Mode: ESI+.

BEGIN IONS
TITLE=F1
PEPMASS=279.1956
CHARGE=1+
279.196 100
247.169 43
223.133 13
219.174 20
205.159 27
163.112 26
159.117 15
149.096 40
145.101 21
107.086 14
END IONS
The ion is C17H27O3+. Retention time: 8.6 min.
Peak formulas, by exact mass: 107.086 C8H11+; 145.101 C11H13+; 149.096 C10H13O+; 159.117 C12H15+; 163.112 C11H15O+; 205.159 C14H21O+ (C3H6O2 lost); 219.174 C15H23O+ (C2H4O2 lost); 223.133 C13H19O3+ (C4H8 lost); 247.169 C16H23O2+ (CH4O lost); 279.196 precursor

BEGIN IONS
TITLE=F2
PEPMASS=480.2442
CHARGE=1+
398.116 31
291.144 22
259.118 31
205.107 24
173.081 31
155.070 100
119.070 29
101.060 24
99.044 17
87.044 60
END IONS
C21H38NO11+; most likely C21H34O11 as [M+NH4]+. No structure assigned. Class: Carboxylic acids and derivatives. Retention time: 8.7 min.
Possible structures for C21H34O11 [M+NH4]+ (probability): COC(=O)CC(C)OC(=O)CC(C)OC(=O)CC(C)OC(=O)CC(C)OC(=O)CC(C)O (in silico), p=0.18; not listed, p=0.82
Peak formulas, by exact mass: 87.044 C4H7O2+; 99.044 C5H7O2+; 101.060 C5H9O2+; 119.070 C5H11O3+; 155.070 C8H11O3+; 173.081 C8H13O4+; 205.107 C9H17O5+; 259.118 C12H19O6+; 291.144 C13H23O7+

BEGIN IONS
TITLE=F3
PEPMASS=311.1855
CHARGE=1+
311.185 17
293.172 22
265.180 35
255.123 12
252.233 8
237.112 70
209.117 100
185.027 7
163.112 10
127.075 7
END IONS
The ion is C17H27O5+. Retention time: 8.7 min.
Peak formulas, by exact mass: 127.075 C7H11O2+; 163.112 C11H15O+; 209.117 C12H17O3+; 237.112 C13H17O4+ (C4H10O lost); 255.123 C13H19O5+ (C4H8 lost); 265.180 C16H25O3+ (CH2O2 lost); 311.185 precursor

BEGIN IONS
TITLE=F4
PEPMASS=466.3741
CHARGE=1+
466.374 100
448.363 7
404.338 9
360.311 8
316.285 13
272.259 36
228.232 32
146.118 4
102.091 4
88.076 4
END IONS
Tentative composition C24H52NO7+. Retention time: 8.7 min.
Peak formulas, by exact mass: 88.076 C4H10NO+; 102.091 C5H12NO+; 146.118 C7H16NO2+; 228.232 C14H30NO+; 272.259 C16H34NO2+; 316.285 C18H38NO3+; 360.311 C20H42NO4+; 404.338 C22H46NO5+ (C2H6O2 lost); 448.363 C24H50NO6+ (H2O lost); 466.374 precursor

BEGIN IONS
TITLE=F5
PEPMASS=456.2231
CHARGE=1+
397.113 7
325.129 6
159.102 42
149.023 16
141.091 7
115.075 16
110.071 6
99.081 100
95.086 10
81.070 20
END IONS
C22H34NO9+; most likely C22H30O9 as [M+NH4]+. No structure assigned. Retention time: 8.7 min.
Peak formulas, by exact mass: 81.070 C6H9+; 95.086 C7H11+; 99.081 C6H11O+; 115.075 C6H11O2+; 141.091 C8H13O2+; 149.023 C8H5O3+; 159.102 C8H15O3+; 325.129 C16H21O7+

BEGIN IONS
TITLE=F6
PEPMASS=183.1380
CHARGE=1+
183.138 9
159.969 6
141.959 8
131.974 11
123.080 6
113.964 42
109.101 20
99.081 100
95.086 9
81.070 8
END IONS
The ion is C11H19O2+. Retention time: 8.7 min.
Peak formulas, by exact mass: 81.070 C6H9+; 95.086 C7H11+ (C4H8O2 lost); 99.081 C6H11O+ (C5H8O lost); 109.101 C8H13+ (C3H6O2 lost); 123.080 C8H11O+ (C3H8O lost); 183.138 precursor

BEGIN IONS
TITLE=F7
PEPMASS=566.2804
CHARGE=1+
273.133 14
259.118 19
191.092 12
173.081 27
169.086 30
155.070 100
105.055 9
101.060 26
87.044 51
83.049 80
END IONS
C25H44NO13+; most likely C25H40O13 as [M+NH4]+. No structure assigned. Class: Carboxylic acids and derivatives. Retention time: 8.7 min.
Peak formulas, by exact mass: 83.049 C5H7O+; 87.044 C4H7O2+; 101.060 C5H9O2+; 105.055 C4H9O3+; 155.070 C8H11O3+; 169.086 C9H13O3+; 173.081 C8H13O4+; 191.092 C8H15O5+; 259.118 C12H19O6+; 273.133 C13H21O6+

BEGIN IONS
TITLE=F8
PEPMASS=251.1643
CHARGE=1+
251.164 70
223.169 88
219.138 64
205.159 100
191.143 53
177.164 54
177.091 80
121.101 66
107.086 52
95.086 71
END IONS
The ion is C15H23O3+. Retention time: 8.7 min.
Peak formulas, by exact mass: 95.086 C7H11+; 107.086 C8H11+; 121.101 C9H13+; 177.091 C11H13O2+ (C4H10O lost); 177.164 C13H21+ (C2H2O3 lost); 191.143 C13H19O+ (C2H4O2 lost); 205.159 C14H21O+ (CH2O2 lost); 219.138 C14H19O2+ (CH4O lost); 223.169 C14H23O2+ (CO lost); 251.164 precursor

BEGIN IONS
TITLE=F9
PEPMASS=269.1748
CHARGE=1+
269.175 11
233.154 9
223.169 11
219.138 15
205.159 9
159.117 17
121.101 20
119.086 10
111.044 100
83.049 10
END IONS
C15H25O4+; most likely C15H24O4 as [M+H]+. No structure assigned. Retention time: 8.8 min.
Peak formulas, by exact mass: 83.049 C5H7O+; 111.044 C6H7O2+; 119.086 C9H11+; 121.101 C9H13+; 159.117 C12H15+; 205.159 C14H21O+ (CH2O2 + H2O lost); 219.138 C14H19O2+ (CH6O2 lost); 223.169 C14H23O2+ (CH2O2 lost); 233.154 C15H21O2+ (2 H2O lost); 269.175 precursor

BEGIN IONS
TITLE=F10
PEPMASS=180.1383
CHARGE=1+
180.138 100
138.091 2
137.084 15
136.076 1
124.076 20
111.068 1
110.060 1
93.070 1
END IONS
The ion is C11H18NO+. Retention time: 8.8 min.
Peak formulas, by exact mass: 110.060 C6H8NO+ (C5H10 lost); 124.076 C7H10NO+ (C4H8 lost); 137.084 C8H11NO+•; 138.091 C8H12NO+ (C3H6 lost); 180.138 precursor

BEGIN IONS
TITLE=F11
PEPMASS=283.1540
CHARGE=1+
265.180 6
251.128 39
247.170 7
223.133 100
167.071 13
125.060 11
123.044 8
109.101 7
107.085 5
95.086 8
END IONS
C15H23O5+; most likely C15H22O5 as [M+H]+. No structure assigned. Retention time: 8.8 min.
Peak formulas, by exact mass: 95.086 C7H11+; 107.085 C8H11+; 109.101 C8H13+; 123.044 C7H7O2+; 125.060 C7H9O2+; 167.071 C9H11O3+; 223.133 C13H19O3+ (C2H4O2 lost); 251.128 C14H19O4+ (CH4O lost)

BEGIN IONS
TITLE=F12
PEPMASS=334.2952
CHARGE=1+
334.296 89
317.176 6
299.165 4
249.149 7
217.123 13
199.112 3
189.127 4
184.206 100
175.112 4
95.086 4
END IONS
C18H40NO4+; most likely C18H39NO4 as [M+H]+. No structure assigned. Retention time: 8.8 min.
Possible structures for C18H39NO4 [M+H]+ (probability): 2-[2-[2-[2-(decylamino)ethoxy]ethoxy]ethoxy]ethanol, CCCCCCCCCCNCCOCCOCCOCCO, p=0.14; not listed, p=0.86
Peak formulas, by exact mass: 184.206 C12H26N+; 334.296 precursor

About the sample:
Source given for the study: environmental samples
Mass spectrometer: Q Exactive
Study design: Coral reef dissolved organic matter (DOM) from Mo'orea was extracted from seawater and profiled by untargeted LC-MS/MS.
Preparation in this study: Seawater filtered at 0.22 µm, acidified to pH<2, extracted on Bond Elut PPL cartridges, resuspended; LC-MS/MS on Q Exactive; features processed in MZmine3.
Method: Q Exactive LC-MS/MS, PPL extract
Setting: coral reef, Mo'orea
Material: seawater DOM (PPL extract)
Data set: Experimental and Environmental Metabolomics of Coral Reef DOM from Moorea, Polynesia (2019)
